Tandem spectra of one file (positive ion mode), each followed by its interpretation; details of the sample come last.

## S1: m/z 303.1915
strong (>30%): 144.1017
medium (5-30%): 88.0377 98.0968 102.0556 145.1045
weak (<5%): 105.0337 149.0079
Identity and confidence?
Likely formula C14H26N2O5 ([M+H]+, ion C14H27N2O5+). Likely class: Carboxylic acids and derivatives. Elutes at 162 s.
Peak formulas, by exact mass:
  m/z 88.0377 C3H6NO2+
  m/z 98.0968 C6H12N+
  m/z 102.0556 C4H8NO2+
  m/z 144.1017 C7H14NO2+

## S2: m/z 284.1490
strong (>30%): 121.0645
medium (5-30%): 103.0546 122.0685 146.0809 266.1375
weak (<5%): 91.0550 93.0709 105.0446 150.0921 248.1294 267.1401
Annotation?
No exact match. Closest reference: 3-hydroxypentanoyl tyramine, CCC(O)CC(=O)NCCc1ccc(O)cc1 ([M+H]+ 238.1438), shifted by +46.0055 (+CH2O2). 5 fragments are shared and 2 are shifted. Formula C14H21NO5, [M+H]+. The scaffold is a hypothesis. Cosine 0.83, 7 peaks. Elutes at 29 s.
Peak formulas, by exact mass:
  m/z 91.0550 C7H7+
  m/z 93.0709 C7H9+
  m/z 103.0546 C8H7+
  m/z 121.0645 C8H9O+
  m/z 146.0809 C6H12NO3+
  m/z 266.1375 C14H20NO4+ (H2O lost)

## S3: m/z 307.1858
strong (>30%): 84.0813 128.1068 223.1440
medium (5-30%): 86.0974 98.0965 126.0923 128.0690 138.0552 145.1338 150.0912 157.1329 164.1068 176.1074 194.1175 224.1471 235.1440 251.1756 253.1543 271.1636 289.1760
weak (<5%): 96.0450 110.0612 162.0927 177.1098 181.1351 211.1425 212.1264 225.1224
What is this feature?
Likely formula C13H26N2O6 ([M+H]+, ion C13H27N2O6+). Likely class: Organooxygen compounds. Elutes at 16 s.
Peak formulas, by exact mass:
  m/z 84.0813 C5H10N+
  m/z 86.0974 C5H12N+
  m/z 98.0965 C6H12N+
  m/z 126.0923 C7H12NO+
  m/z 128.1068 C7H14NO+
  m/z 138.0552 C7H8NO2+
  m/z 145.1338 C7H17N2O+
  m/z 150.0912 C9H12NO+
  m/z 157.1329 C8H17N2O+
  m/z 164.1068 C10H14NO+
  m/z 176.1074 C11H14NO+
  m/z 194.1175 C11H16NO2+
  m/z 211.1425 C11H19N2O2+ (C2H8O4 lost)
  m/z 212.1264 C11H18NO3+ (C2H9NO3 lost)
  m/z 223.1440 C12H19N2O2+ (CH8O4 lost)
  m/z 235.1440 C13H19N2O2+ (H8O4 lost)
  m/z 253.1543 C13H21N2O3+ (3 H2O lost)
  m/z 271.1636 C13H23N2O4+ (2 H2O lost)
  m/z 289.1760 C13H25N2O5+ (H2O lost)
Structure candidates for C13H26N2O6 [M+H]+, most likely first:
  CC(=O)NCCCCCNCC(=O)C(O)C(O)C(O)CO (in silico), p=0.18
  CC(=O)NCCCCCNCC1(O)OC(CO)C(O)C1O (in silico), p=0.03
  something else, p=0.79

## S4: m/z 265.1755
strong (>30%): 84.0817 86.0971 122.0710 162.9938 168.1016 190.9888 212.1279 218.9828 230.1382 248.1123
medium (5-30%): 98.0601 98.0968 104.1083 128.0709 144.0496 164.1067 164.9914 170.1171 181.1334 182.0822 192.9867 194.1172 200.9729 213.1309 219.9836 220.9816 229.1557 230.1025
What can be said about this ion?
Likely formula C11H24N2O5 ([M+H]+, ion C11H25N2O5+). Elutes at 14 s.
Peak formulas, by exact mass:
  m/z 84.0817 C5H10N+
  m/z 86.0971 C5H12N+
  m/z 98.0601 C5H8NO+
  m/z 98.0968 C6H12N+
  m/z 104.1083 C5H14NO+
  m/z 128.0709 C6H10NO2+
  m/z 164.1067 C10H14NO+
  m/z 168.1016 C9H14NO2+ (C2H11NO3 lost)
  m/z 170.1171 C9H16NO2+ (C2H9NO3 lost)
  m/z 181.1334 C10H17N2O+ (CH8O4 lost)
  m/z 194.1172 C11H16NO2+ (H9NO3 lost)
  m/z 212.1279 C11H18NO3+ (2 H2O + NH3 lost)
  m/z 229.1557 C11H21N2O3+ (2 H2O lost)
  m/z 230.1382 C11H20NO4+ (H2O + NH3 lost)
Structure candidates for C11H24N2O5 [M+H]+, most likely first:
  NCCCCCNCC(=O)C(O)C(O)C(O)CO (in silico), p=0.08
  NCCCCCNC(C=O)C(O)C(O)C(O)CO (in silico), p=0.05
  something else, p=0.87

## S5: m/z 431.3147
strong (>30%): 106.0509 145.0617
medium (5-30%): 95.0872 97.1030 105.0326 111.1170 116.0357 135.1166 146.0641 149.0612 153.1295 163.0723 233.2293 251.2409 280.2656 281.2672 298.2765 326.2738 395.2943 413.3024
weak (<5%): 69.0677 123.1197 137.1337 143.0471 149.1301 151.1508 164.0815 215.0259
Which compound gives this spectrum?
Likely formula C22H42N2O6 ([M+H]+, ion C22H43N2O6+). Likely class: Carboxylic acids and derivatives. Elutes at 393 s.
Peak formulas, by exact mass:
  m/z 95.0872 C7H11+
  m/z 97.1030 C7H13+
  m/z 105.0326 C7H5O+
  m/z 106.0509 C3H8NO3+
  m/z 111.1170 C8H15+
  m/z 116.0357 C4H6NO3+
  m/z 135.1166 C10H15+
  m/z 145.0617 C5H9N2O3+
  m/z 149.0612 C9H9O2+
  m/z 149.1301 C6H17N2O2+
  m/z 153.1295 C10H17O+
  m/z 163.0723 C5H11N2O4+
  m/z 233.2293 C17H29+
  m/z 280.2656 C18H34NO+
  m/z 298.2765 C18H36NO2+
  m/z 395.2943 C22H39N2O4+ (2 H2O lost)
  m/z 413.3024 C22H41N2O5+ (H2O lost)
Structure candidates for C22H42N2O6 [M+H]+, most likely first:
  N-3-hydroxy-13-methyl-hexadecanoyl glycyl-serine, CC(C)CCCCCCCCCCCC(O)CC(=O)NCC(=O)NC(CO)C(=O)O, p=0.30
  CCCC(C)CCCCCCCCCC(O)CC(=O)NCC(=O)NC(CO)C(=O)O, p=0.06
  something else, p=0.64

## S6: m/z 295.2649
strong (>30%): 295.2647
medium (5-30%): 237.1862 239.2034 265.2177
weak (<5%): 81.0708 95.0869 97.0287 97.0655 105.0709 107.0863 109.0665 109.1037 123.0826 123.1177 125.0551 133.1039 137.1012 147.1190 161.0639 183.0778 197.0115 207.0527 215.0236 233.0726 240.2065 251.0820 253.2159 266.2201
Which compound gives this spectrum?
Level 4: C19H35O2+. Elutes at 444 s.
Peak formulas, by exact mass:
  m/z 81.0708 C6H9+
  m/z 95.0869 C7H11+
  m/z 97.0287 C5H5O2+
  m/z 97.0655 C6H9O+
  m/z 105.0709 C8H9+
  m/z 107.0863 C8H11+
  m/z 109.0665 C7H9O+
  m/z 123.0826 C8H11O+
  m/z 123.1177 C9H15+
  m/z 147.1190 C11H15+
  m/z 237.1862 C15H25O2+ (C4H10 lost)
  m/z 239.2034 C15H27O2+ (C4H8 lost)
  m/z 253.2159 C16H29O2+ (C3H6 lost)
  m/z 265.2177 C17H29O2+ (C2H6 lost)
  m/z 295.2647 precursor

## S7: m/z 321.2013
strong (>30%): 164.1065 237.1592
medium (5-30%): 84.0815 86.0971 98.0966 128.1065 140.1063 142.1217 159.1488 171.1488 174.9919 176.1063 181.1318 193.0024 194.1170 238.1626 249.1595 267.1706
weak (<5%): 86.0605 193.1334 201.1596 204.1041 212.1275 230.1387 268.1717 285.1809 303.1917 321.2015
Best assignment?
Likely formula C14H28N2O6 ([M+H]+, ion C14H29N2O6+). Elutes at 23 s.
Peak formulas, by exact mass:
  m/z 84.0815 C5H10N+
  m/z 86.0971 C5H12N+
  m/z 98.0966 C6H12N+
  m/z 128.1065 C7H14NO+
  m/z 140.1063 C8H14NO+
  m/z 142.1217 C8H16NO+
  m/z 159.1488 C8H19N2O+
  m/z 164.1065 C10H14NO+
  m/z 171.1488 C9H19N2O+
  m/z 176.1063 C11H14NO+
  m/z 193.1334 C11H17N2O+
  m/z 194.1170 C11H16NO2+
  m/z 237.1592 C13H21N2O2+ (CH8O4 lost)
  m/z 249.1595 C14H21N2O2+ (H8O4 lost)
  m/z 267.1706 C14H23N2O3+ (3 H2O lost)
  m/z 285.1809 C14H25N2O4+ (2 H2O lost)
  m/z 303.1917 C14H27N2O5+ (H2O lost)
  m/z 321.2015 precursor
Structure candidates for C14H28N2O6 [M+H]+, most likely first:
  CCC(=O)NCCCCCNCC(=O)C(O)C(O)C(O)CO (in silico), p=0.20
  something else, p=0.80

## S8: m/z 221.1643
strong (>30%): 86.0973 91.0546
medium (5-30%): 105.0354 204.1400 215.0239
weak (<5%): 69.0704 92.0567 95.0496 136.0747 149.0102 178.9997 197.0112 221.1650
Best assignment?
Likely formula C13H20N2O ([M+H]+, ion C13H21N2O+). Likely class: Benzene and substituted derivatives. Elutes at 107 s.
Peak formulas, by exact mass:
  m/z 86.0973 C5H12N+
  m/z 91.0546 C7H7+
  m/z 105.0354 C7H5O+
  m/z 204.1400 C13H18NO+ (NH3 lost)
  m/z 221.1650 precursor
Structure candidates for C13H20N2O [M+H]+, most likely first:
  N-(5-aminopentyl)-2-phenylacetamide, NCCCCCNC(=O)Cc1ccccc1 (in silico), p=0.22
  something else, p=0.78

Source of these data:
Organism or sample type: Homo sapiens
Instrument: maXis
Preparation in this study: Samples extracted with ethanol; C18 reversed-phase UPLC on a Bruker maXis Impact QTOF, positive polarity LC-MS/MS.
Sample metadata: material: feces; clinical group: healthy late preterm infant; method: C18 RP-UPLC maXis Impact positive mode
